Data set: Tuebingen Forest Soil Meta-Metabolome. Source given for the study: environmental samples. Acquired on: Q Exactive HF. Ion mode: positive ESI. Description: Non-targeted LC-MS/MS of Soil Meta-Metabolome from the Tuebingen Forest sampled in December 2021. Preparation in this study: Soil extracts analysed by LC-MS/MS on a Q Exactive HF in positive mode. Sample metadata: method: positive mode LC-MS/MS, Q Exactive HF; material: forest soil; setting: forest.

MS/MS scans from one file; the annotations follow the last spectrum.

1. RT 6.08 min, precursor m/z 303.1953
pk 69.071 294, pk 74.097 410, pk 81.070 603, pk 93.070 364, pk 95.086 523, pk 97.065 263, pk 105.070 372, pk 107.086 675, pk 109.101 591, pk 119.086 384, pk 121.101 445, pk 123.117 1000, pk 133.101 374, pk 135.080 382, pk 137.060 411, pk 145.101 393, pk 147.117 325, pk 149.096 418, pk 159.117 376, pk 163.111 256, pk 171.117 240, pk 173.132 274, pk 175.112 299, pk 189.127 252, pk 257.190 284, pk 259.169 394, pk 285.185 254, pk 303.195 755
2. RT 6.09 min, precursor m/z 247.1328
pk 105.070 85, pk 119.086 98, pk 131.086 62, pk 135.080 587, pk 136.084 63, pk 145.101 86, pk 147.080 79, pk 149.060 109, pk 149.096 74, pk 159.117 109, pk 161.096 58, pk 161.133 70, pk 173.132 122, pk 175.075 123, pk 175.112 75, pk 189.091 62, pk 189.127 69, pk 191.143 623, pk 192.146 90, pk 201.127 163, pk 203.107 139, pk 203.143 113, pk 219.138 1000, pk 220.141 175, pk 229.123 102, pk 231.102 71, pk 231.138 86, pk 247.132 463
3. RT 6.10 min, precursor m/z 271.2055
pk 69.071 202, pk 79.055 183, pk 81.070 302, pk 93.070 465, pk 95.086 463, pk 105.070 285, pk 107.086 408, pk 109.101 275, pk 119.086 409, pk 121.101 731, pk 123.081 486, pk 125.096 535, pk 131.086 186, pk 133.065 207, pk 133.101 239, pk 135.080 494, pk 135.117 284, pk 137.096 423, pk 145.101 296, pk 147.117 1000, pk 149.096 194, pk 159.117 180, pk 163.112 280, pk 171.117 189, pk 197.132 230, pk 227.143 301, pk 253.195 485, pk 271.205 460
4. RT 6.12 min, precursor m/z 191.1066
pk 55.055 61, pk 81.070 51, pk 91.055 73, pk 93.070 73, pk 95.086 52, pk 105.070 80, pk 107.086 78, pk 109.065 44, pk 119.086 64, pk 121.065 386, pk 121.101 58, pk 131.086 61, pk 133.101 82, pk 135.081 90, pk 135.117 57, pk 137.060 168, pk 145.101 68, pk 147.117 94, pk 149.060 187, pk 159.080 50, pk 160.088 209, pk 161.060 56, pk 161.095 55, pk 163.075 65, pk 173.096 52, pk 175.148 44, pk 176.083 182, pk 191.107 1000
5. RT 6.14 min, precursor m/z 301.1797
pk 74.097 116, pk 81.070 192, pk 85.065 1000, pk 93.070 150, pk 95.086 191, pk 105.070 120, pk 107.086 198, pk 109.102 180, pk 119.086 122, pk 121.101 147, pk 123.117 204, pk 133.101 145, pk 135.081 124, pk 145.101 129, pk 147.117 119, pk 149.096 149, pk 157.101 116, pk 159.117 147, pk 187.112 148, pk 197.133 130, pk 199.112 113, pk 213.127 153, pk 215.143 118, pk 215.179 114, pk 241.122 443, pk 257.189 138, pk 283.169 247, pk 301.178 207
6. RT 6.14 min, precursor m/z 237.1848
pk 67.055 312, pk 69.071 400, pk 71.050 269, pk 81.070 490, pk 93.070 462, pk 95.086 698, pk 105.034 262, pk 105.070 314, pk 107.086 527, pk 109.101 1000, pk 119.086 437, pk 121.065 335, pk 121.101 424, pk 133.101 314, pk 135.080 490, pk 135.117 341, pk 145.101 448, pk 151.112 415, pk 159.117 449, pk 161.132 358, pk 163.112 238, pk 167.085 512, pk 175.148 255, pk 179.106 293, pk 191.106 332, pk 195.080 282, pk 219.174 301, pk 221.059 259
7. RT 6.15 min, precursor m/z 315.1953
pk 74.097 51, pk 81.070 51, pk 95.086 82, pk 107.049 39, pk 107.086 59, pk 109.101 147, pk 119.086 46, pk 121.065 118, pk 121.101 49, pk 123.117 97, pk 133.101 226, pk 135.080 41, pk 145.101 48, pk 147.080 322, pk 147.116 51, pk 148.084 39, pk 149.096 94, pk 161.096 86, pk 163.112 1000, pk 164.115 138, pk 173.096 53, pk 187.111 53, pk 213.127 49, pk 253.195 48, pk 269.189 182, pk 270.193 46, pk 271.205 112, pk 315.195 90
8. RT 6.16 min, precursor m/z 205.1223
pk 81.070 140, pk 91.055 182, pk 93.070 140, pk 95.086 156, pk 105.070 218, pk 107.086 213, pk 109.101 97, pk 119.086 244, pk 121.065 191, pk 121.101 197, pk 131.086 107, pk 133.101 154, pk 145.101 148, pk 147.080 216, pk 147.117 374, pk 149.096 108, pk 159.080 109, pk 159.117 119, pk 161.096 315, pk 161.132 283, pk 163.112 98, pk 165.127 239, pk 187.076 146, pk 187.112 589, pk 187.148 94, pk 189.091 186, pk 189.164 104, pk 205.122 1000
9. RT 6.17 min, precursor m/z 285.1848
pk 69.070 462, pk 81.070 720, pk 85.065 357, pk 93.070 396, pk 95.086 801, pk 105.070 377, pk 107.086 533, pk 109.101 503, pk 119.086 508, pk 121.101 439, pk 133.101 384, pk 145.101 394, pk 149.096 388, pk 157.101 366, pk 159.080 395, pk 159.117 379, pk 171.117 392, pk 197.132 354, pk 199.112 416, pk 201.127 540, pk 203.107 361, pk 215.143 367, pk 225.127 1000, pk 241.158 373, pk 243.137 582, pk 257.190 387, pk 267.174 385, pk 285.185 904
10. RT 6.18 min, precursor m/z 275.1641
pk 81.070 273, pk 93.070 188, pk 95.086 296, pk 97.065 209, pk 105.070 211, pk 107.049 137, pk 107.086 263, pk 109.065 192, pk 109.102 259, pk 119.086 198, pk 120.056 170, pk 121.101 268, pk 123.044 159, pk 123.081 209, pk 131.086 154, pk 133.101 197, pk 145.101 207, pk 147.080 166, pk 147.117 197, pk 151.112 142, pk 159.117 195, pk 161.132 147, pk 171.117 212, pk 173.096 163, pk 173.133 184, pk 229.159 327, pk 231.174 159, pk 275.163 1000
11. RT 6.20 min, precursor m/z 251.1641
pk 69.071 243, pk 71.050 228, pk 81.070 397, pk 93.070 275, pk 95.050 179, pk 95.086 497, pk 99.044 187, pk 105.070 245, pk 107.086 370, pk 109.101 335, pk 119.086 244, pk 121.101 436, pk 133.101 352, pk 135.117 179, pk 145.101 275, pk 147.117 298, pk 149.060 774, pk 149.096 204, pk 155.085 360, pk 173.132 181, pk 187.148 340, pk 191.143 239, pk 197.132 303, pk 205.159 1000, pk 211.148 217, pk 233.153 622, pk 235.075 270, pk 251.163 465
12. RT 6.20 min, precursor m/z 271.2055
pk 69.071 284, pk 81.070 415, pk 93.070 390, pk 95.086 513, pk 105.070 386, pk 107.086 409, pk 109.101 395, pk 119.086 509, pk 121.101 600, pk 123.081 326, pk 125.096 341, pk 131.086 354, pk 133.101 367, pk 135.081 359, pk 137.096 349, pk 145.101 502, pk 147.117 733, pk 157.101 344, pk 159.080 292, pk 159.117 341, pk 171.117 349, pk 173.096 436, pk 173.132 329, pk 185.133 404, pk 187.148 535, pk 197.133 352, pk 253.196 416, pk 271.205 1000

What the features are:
1 (303.1953): Ion formula C19H27O3+; adduct and structure open.
2 (247.1328): Ion formula C15H19O3+; adduct and structure open.
3 (271.2055): Fragments: 253.195 C19H25+, 135.080 C9H11O+, 125.096 C8H13O+, 123.081 C8H11O+, 95.086 C7H11+, 93.070 C7H9+. Ion formula C19H27O+; adduct and structure open. (p = 1.00)
4 (191.1066): Fragment formulas: 149.060 C9H9O2+, 137.060 C8H9O2+, 135.081 C9H11O+, 121.065 C8H9O+, 107.086 C8H11+, 105.070 C8H9+. Ion formula C12H15O2+; adduct and structure open. (p = 1.00)
5 (301.1797): Ion formula C19H25O3+; adduct and structure open.
6 (237.1848): Assigned ions: 135.080 C9H11O+, 109.101 C8H13+, 107.086 C8H11+, 95.086 C7H11+, 93.070 C7H9+, 81.070 C6H9+. Ion formula C15H25O2+; adduct and structure open. (p = 1.00)
7 (315.1953): Ion formula C20H27O3+; adduct and structure open. (p = 1.00)
8 (205.1223): Peaks explained: 187.112 C13H15O+, 161.132 C12H17+, 161.096 C11H13O+, 119.086 C9H11+. Ion formula C13H17O2+; adduct and structure open. (p = 1.00)
9 (285.1848): Main product ions: 225.127 C16H17O+, 95.086 C7H11+. Ion formula C19H25O2+; adduct and structure open. (p = 1.00)
10 (275.1641): Ion formula C17H23O3+; adduct and structure open.
11 (251.1641): Ion C15H23O3+, likely [M+H]+ of C15H22O3; structure open.
12 (271.2055): Ion formula C19H27O+; adduct and structure open.
